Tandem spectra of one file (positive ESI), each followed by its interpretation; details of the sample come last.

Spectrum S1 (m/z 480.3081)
m=82.074 i=7,
m=83.088 i=8,
m=93.068 i=7,
m=95.084 i=12,
m=96.090 i=7,
m=97.014 i=6,
m=97.113 i=7,
m=107.087 i=11 = C8H11+,
m=109.102 i=7 = C8H13+,
m=121.105 i=10,
m=124.114 i=7,
m=125.098 i=10,
m=126.104 i=7,
m=135.120 i=18,
m=137.025 i=8,
m=137.129 i=8,
m=149.132 i=11 = C11H17+,
m=153.131 i=8,
m=154.133 i=7,
m=155.018 i=7,
m=195.178 i=8,
m=226.123 i=8 = C15H16NO+,
m=308.289 i=9,
m=318.094 i=8,
m=339.288 i=100 = C21H39O3+,
m=339.388 i=7,
m=340.288 i=29,
m=341.293 i=7
ID: Ion formula C23H47NO7P+; adduct and structure open. tR 6.7 min.

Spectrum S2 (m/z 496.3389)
m=86.056 i=13,
m=104.108 i=22 = C5H14NO+,
m=105.111 i=22,
m=124.937 i=14,
m=124.999 i=25 = C2H6O4P+,
m=143.107 i=24 = C8H15O2+,
m=153.142 i=20,
m=165.102 i=13,
m=167.977 i=13,
m=183.094 i=16,
m=184.075 i=100,
m=185.076 i=13,
m=197.111 i=15,
m=202.113 i=14,
m=211.083 i=14,
m=234.032 i=15,
m=254.124 i=15,
m=309.287 i=14,
m=313.271 i=16,
m=327.332 i=21,
m=329.152 i=25,
m=353.226 i=20,
m=357.198 i=16,
m=383.155 i=13,
m=385.216 i=15,
m=437.205 i=20,
m=478.236 i=15,
m=496.334 i=19 = C24H51NO7P+ (precursor)
ID: Fragments are those of a lysophosphatidylcholine. Mass fits LPC 16:0, C24H50NO7P, as [M+H]+. The spectrum gives chain length, not branching or attachment site. tR 6.8 min.

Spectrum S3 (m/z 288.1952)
m=91.054 i=6 = C7H7+,
m=105.081 i=6,
m=125.865 i=7,
m=130.072 i=5,
m=132.048 i=6,
m=146.059 i=10,
m=147.069 i=16,
m=148.075 i=6,
m=150.949 i=5,
m=156.082 i=5 = C11H10N+,
m=159.109 i=6,
m=162.059 i=6,
m=172.078 i=5,
m=173.083 i=6,
m=175.063 i=60,
m=175.227 i=7,
m=176.066 i=18,
m=183.064 i=6,
m=186.053 i=20,
m=187.059 i=11,
m=188.069 i=31 = C11H10NO2+,
m=202.082 i=8,
m=203.086 i=5,
m=207.051 i=5,
m=227.123 i=5,
m=245.042 i=5,
m=286.178 i=7,
m=288.195 i=100 = C18H26NO2+ (precursor)
ID: Ion formula C18H26NO2+; adduct and structure open. Class: Quinolines and derivatives. tR 8.0 min.

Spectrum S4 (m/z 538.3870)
m=85.103 i=8,
m=95.087 i=7 = C7H11+,
m=109.105 i=11,
m=129.106 i=7,
m=240.092 i=7,
m=264.263 i=17,
m=266.281 i=19,
m=282.274 i=7,
m=282.301 i=8,
m=283.263 i=9 = C18H35O2+,
m=284.295 i=13 = C18H38NO+,
m=288.198 i=11 = C18H26NO2+,
m=289.206 i=8,
m=311.291 i=8,
m=340.334 i=8,
m=355.075 i=9,
m=366.373 i=13 = C24H48NO+,
m=367.375 i=14,
m=368.386 i=7,
m=397.367 i=100 = C25H49O3+,
m=397.418 i=10,
m=397.449 i=7,
m=398.368 i=14,
m=399.370 i=11,
m=429.283 i=8,
m=477.332 i=8 = C25H50O6P+,
m=522.520 i=12,
m=536.331 i=8
ID: Fragments are those of a lysophosphatidylethanolamine. Mass fits LPE 22:0, C27H56NO7P, as [M+H]+. tR 8.9 min.

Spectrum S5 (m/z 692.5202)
m=80.057 i=13,
m=84.085 i=13,
m=85.063 i=13 = C5H9O+,
m=97.106 i=12,
m=109.100 i=11 = C8H13+,
m=120.062 i=12,
m=123.117 i=15 = C9H15+,
m=139.081 i=14,
m=155.013 i=11,
m=163.148 i=11 = C12H19+,
m=178.901 i=11,
m=184.074 i=80 = C5H15NO4P+,
m=185.074 i=12,
m=237.222 i=13 = C16H29O+,
m=239.239 i=21 = C16H31O+,
m=280.260 i=17,
m=313.213 i=12 = C14H34O5P+,
m=313.274 i=23 = C19H37O3+,
m=314.278 i=12,
m=371.214 i=11,
m=378.241 i=11,
m=433.225 i=11,
m=549.485 i=23 = C35H65O4+,
m=550.480 i=22 = C34H64NO4+,
m=551.503 i=100 = C35H67O4+,
m=552.507 i=43,
m=553.502 i=15,
m=605.365 i=11
ID: Ion formula C37H75NO8P+; adduct and structure open. tR 8.9 min.

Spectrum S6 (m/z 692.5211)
m=81.083 i=9,
m=123.117 i=27 = C9H15+,
m=127.077 i=11,
m=127.155 i=12,
m=131.035 i=9,
m=135.115 i=9,
m=149.026 i=11,
m=151.147 i=9,
m=184.078 i=18,
m=184.898 i=9,
m=199.094 i=10,
m=204.226 i=9,
m=239.238 i=18 = C16H31O+,
m=274.180 i=11 = C17H24NO2+,
m=309.313 i=9 = C21H41O+,
m=355.914 i=10,
m=436.811 i=9,
m=438.341 i=12,
m=549.487 i=25 = C35H65O4+,
m=549.559 i=10,
m=550.492 i=13 = C31H69NO4P+,
m=551.500 i=100 = C35H67O4+,
m=552.503 i=44,
m=553.516 i=12 = C35H69O4+,
m=591.537 i=11,
m=614.442 i=9,
m=671.141 i=13,
m=690.449 i=9
ID: Ion formula C37H75NO8P+; adduct and structure open. Class: Glycerophospholipids. tR 9.4 min.

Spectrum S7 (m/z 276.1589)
m=92.978 i=9,
m=94.870 i=9,
m=118.066 i=19 = C8H8N+,
m=120.077 i=9,
m=145.090 i=9,
m=146.060 i=44 = C9H8NO+,
m=147.069 i=28,
m=148.070 i=16,
m=154.067 i=8,
m=156.082 i=9 = C11H10N+,
m=158.060 i=8 = C10H8NO+,
m=162.055 i=15 = C9H8NO2+,
m=172.081 i=10,
m=175.063 i=100,
m=176.066 i=27,
m=178.080 i=12,
m=183.067 i=8,
m=188.069 i=29 = C11H10NO2+,
m=189.077 i=16,
m=199.063 i=12,
m=200.105 i=10,
m=202.087 i=19 = C12H12NO2+,
m=203.092 i=9,
m=215.094 i=9,
m=219.059 i=11,
m=219.136 i=8,
m=258.152 i=10,
m=274.181 i=54
ID: C16H22NO3+; most likely C16H21NO3 as [M+H]+. No structure assigned. tR 10.1 min.

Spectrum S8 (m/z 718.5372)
m=116.922 i=24,
m=118.975 i=9,
m=121.099 i=8,
m=131.031 i=9,
m=165.795 i=11,
m=166.063 i=10 = C5H13NO3P+,
m=181.899 i=8,
m=183.161 i=9,
m=184.073 i=100 = C5H15NO4P+,
m=185.075 i=15,
m=239.240 i=12,
m=249.248 i=10,
m=266.260 i=9,
m=282.284 i=11,
m=306.273 i=9,
m=308.300 i=9,
m=313.283 i=12,
m=339.285 i=12,
m=341.302 i=9 = C21H41O3+,
m=359.025 i=9,
m=551.303 i=8,
m=575.501 i=13 = C37H67O4+,
m=576.509 i=29 = C33H71NO4P+,
m=577.521 i=52 = C37H69O4+,
m=578.518 i=35,
m=579.529 i=23,
m=580.539 i=14,
m=605.557 i=13
ID: Ion formula C39H77NO8P+; adduct and structure open. Class: Glycerophospholipids. tR 10.2 min.

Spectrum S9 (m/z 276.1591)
m=93.057 i=12,
m=104.049 i=10 = C7H6N+,
m=106.106 i=13,
m=118.064 i=22 = C8H8N+,
m=131.065 i=9,
m=144.050 i=8,
m=146.063 i=20,
m=147.067 i=42,
m=148.076 i=12 = C9H10NO+,
m=150.066 i=9,
m=153.077 i=11,
m=162.054 i=9 = C9H8NO2+,
m=173.104 i=11,
m=174.054 i=24 = C10H8NO2+,
m=175.063 i=100,
m=176.069 i=34,
m=184.112 i=11 = C13H14N+,
m=188.071 i=38 = C11H10NO2+,
m=189.069 i=9,
m=192.070 i=11,
m=192.130 i=10,
m=199.068 i=9,
m=202.088 i=34 = C12H12NO2+,
m=203.090 i=14,
m=205.102 i=10 = C16H13+,
m=214.095 i=13,
m=274.180 i=43,
m=274.271 i=13
ID: C16H22NO3+; most likely C16H21NO3 as [M+H]+. No structure assigned. tR 10.6 min.

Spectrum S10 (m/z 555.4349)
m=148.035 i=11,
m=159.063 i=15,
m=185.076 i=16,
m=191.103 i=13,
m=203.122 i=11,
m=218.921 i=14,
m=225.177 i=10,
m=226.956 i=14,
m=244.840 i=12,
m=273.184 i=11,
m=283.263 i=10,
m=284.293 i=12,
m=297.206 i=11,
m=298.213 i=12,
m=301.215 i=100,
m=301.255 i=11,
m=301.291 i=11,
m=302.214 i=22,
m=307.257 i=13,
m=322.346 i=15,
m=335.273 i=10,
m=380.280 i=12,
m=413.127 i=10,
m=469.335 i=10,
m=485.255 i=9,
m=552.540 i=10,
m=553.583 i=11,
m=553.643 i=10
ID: Unassigned. tR 11.7 min.

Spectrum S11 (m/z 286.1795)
m=130.062 i=8,
m=131.073 i=5,
m=132.084 i=5,
m=133.049 i=9,
m=142.064 i=5 = C10H8N+,
m=146.059 i=23 = C9H8NO+,
m=146.082 i=7,
m=147.067 i=12,
m=158.067 i=6,
m=159.069 i=5,
m=161.045 i=5,
m=164.087 i=6,
m=174.054 i=12 = C10H8NO2+,
m=175.063 i=81,
m=176.068 i=16,
m=186.054 i=100 = C11H8NO2+,
m=186.092 i=5 = C12H12NO+,
m=187.058 i=12,
m=188.070 i=31 = C11H10NO2+,
m=189.075 i=9,
m=190.086 i=5 = C11H12NO2+,
m=191.084 i=6 = C15H11+,
m=201.074 i=7,
m=202.084 i=11,
m=202.118 i=5,
m=228.233 i=5,
m=244.162 i=6,
m=286.178 i=32 = C18H24NO2+ (precursor)
ID: C18H24NO2+; most likely C18H23NO2 as [M+H]+. No structure assigned. Class: Quinolines and derivatives. tR 11.9 min.
Chance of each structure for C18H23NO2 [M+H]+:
1-hydroxy-2-(non-1-en-1-yl)quinolin-4-one, CCCCCCCC=Cc1cc(=O)c2ccccc2n1O, p=0.30
CCCCCCCC=Cc1[nH]c2ccccc2c(=O)c1O (in silico), p=0.12
something else, p=0.58

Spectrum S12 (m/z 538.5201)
m=95.083 i=3,
m=111.115 i=3,
m=115.053 i=3,
m=121.114 i=5,
m=122.105 i=4,
m=142.948 i=3,
m=157.985 i=3,
m=160.902 i=3,
m=170.154 i=3,
m=227.108 i=3,
m=239.238 i=3,
m=252.268 i=16 = C17H34N+,
m=256.266 i=5 = C16H34NO+,
m=260.165 i=3,
m=264.208 i=3,
m=264.269 i=100 = C18H34N+,
m=264.932 i=4,
m=265.273 i=18,
m=266.272 i=3,
m=281.295 i=4,
m=282.278 i=18 = C18H36NO+,
m=283.285 i=5,
m=284.291 i=3,
m=286.986 i=3,
m=299.312 i=9,
m=318.793 i=3,
m=331.105 i=3,
m=394.230 i=3
ID: ceramide; Cer 18:1;O2/16:0; C34H67NO3; [M+H]+. tR 12.5 min.

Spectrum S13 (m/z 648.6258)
m=211.213 i=7,
m=242.284 i=6 = C16H36N+,
m=252.267 i=31 = C17H34N+,
m=252.291 i=9,
m=253.273 i=7,
m=254.866 i=8,
m=262.249 i=8,
m=264.204 i=7,
m=264.267 i=100 = C18H34N+,
m=265.270 i=12,
m=279.233 i=6 = C18H31O2+,
m=282.279 i=23 = C18H36NO+,
m=292.300 i=7 = C20H38N+,
m=299.254 i=6,
m=322.273 i=6 = C20H36NO2+,
m=380.754 i=6,
m=421.154 i=6,
m=578.462 i=7,
m=578.508 i=6,
m=602.619 i=6 = C41H80NO+,
m=613.595 i=6 = C42H77O2+,
m=614.649 i=7,
m=630.604 i=16,
m=630.695 i=6,
m=632.631 i=8,
m=644.917 i=6,
m=646.544 i=6,
m=646.624 i=7
ID: Level 3: Cer 18:1;O2/24:1 | C42H81NO3 | [M+H]+. tR 12.7 min.

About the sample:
Species named by the depositors: Homo sapiens
Instrument: maXis
Preparation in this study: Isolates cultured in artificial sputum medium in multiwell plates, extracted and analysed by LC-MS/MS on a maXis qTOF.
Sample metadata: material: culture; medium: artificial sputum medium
Data set: CF Strains ASM Media
MassIVE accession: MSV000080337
